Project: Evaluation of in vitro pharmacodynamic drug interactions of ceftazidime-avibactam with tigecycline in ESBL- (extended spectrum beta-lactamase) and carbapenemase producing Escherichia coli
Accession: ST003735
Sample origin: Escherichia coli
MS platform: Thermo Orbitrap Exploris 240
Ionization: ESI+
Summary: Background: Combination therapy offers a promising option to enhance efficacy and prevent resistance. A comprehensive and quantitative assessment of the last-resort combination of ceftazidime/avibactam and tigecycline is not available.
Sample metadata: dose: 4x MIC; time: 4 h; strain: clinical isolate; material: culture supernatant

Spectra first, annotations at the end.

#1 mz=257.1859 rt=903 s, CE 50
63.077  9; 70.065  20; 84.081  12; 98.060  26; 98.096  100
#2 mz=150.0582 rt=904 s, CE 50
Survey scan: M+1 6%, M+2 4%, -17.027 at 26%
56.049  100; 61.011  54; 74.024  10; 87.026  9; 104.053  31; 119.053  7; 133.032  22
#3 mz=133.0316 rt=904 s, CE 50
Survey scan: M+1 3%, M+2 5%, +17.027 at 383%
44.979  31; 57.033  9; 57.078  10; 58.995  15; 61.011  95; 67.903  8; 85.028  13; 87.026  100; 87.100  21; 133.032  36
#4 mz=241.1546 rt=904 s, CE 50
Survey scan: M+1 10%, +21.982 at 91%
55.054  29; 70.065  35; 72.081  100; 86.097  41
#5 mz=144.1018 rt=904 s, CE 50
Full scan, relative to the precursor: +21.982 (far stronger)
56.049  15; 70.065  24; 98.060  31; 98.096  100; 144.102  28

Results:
1 (257.1859): Composition C13H25N2O3+; not identified further.
2 (150.0582): Methionine, C5H11NO2S, [M+H]+, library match (level 2). SMILES S(C)CCC(N)C(=O)O
3 (133.0316): Composition C5H9O2S+; not identified further.
4 (241.1546): Composition C12H21N2O3+; not identified further.
5 (144.1018): Fragment formulas: 98.096 C6H12N+, 98.060 C5H8NO+, 70.065 C4H8N+, 56.049 C3H6N+. Composition C7H14NO2+; not identified further.
